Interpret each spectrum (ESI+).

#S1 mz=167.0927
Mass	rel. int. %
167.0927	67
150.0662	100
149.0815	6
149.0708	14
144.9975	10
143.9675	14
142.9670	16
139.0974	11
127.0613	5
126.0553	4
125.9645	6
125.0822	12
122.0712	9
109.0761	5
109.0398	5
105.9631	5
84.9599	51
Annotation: C7H11N4O+; most likely C7H10N4O as [M+H]+. No structure assigned. Estimated probability 0.95. RT 0.3 min.
Peaks:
- 109.0398 C5H5N2O+
- 109.0761 C6H9N2+
- 122.0712 C6H8N3+
- 125.0822 C5H9N4+
- 127.0613 C4H7N4O+
- 139.0974 C6H11N4+
- 149.0815 C7H9N4+
- 150.0662 C7H8N3O+
- 167.0927 precursor

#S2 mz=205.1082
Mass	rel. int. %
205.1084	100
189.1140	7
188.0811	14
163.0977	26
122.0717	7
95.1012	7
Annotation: Ion formula probably C10H13N4O+. Estimated probability 0.89. RT 0.4 min.
Peaks:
- 122.0717 C6H8N3+
- 163.0977 C8H11N4+
- 188.0811 C10H10N3O+
- 205.1084 precursor

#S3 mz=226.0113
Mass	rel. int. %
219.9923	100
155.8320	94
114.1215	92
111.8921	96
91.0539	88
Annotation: Unknown. RT 2.7 min.

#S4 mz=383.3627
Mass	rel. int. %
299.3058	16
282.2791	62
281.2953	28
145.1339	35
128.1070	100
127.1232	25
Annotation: C23H47N2O2+; most likely C23H46N2O2 as [M+H]+. No structure assigned. Likely class: Fatty Acyls. Estimated probability 0.99. RT 2.8 min.
Peaks:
- 127.1232 C7H15N2+
- 128.1070 C7H14NO+
- 145.1339 C7H17N2O+
- 281.2953 C18H37N2+
- 282.2791 C18H36NO+
- 299.3058 C18H39N2O+

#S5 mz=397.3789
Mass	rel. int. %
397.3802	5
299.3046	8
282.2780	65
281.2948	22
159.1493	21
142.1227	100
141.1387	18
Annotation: C24H49N2O2+; most likely C24H48N2O2 as [M+H]+. No structure assigned. Likely class: Fatty Acyls. Estimated probability 0.98. RT 2.9 min.
Peaks:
- 141.1387 C8H17N2+
- 142.1227 C8H16NO+
- 159.1493 C8H19N2O+
- 281.2948 C18H37N2+
- 282.2780 C18H36NO+
- 299.3046 C18H39N2O+
- 397.3802 precursor
Structure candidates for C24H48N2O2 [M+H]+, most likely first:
- 0.13 CCCCCCCCCCCCCCCC(=O)NCCNC(=O)CCCCC (in silico)
- 0.87 none of these

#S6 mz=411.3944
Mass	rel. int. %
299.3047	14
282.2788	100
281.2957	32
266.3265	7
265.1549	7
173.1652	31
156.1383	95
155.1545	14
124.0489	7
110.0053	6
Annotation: C25H51N2O2+; most likely C25H50N2O2 as [M+H]+. No structure assigned. Likely class: Fatty Acyls. Estimated probability 0.98. RT 2.9 min.
Peaks:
- 155.1545 C9H19N2+
- 156.1383 C9H18NO+
- 173.1652 C9H21N2O+
- 281.2957 C18H37N2+
- 282.2788 C18H36NO+
- 299.3047 C18H39N2O+
Structure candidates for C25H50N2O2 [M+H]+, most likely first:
- 0.13 CCCCCCCCCCCCCCCC(=O)NCCNC(=O)CCCCCC (in silico)
- 0.87 none of these

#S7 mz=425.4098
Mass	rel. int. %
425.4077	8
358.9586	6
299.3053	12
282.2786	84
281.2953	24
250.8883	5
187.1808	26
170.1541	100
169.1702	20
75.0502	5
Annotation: C26H53N2O2+; most likely C26H52N2O2 as [M+H]+. No structure assigned. Estimated probability 0.99. RT 3.0 min.
Peaks:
- 169.1702 C10H21N2+
- 170.1541 C10H20NO+
- 187.1808 C10H23N2O+
- 281.2953 C18H37N2+
- 282.2786 C18H36NO+
- 299.3053 C18H39N2O+
- 425.4077 precursor
Structure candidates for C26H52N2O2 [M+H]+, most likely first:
- 0.20 CCCCCCCCCCCCCCCC(=O)NCCNC(=O)CCCCCCC (in silico)
- 0.80 none of these

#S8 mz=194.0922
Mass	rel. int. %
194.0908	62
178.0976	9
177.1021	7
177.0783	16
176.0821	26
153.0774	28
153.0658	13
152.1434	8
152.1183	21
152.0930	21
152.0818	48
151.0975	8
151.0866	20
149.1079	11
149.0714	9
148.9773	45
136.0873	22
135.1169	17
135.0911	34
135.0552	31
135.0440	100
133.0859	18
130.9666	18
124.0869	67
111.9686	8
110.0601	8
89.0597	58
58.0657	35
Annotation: Ion formula C9H12N3O2+; adduct and structure open. Estimated probability 0.92. RT 5.7 min.
Peaks:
- 58.0657 C3H8N+
- 110.0601 C6H8NO+
- 124.0869 C6H10N3+
- 135.0440 C8H7O2+
- 135.0552 C7H7N2O+
- 135.0911 C8H11N2+
- 136.0873 C7H10N3+
- 149.0714 C8H9N2O+
- 151.0866 C8H11N2O+
- 152.0818 C7H10N3O+
- 153.0658 C7H9N2O2+
- 153.0774 C8H11NO2+•
- 176.0821 C9H10N3O+
- 194.0908 precursor

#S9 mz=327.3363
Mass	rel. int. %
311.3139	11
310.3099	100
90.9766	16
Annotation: C20H43N2O+; most likely C20H42N2O as [M+H]+. No structure assigned. Estimated probability 0.96. RT 5.9 min.
Peaks:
- 310.3099 C20H40NO+
Structure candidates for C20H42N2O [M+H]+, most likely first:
- 0.46 N-(2-aminoethyl)octadecanamide, CCCCCCCCCCCCCCCCCC(=O)NCCN
- 0.54 none of these

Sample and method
MS platform: Q Exactive
Study design: Fecal metabolomics of male C57BL/6N mice in a sleep deprivation and social defeat stress study, sampled at four time points (surgery, pre-sleep deprivation, post-stress, necropsy). Mice received either MV or BBS treatment, and control groups include ad libitum sleep and home cage animals.
Run type: blank
Method: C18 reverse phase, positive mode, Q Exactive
Dataset: ONR Primary - Stool
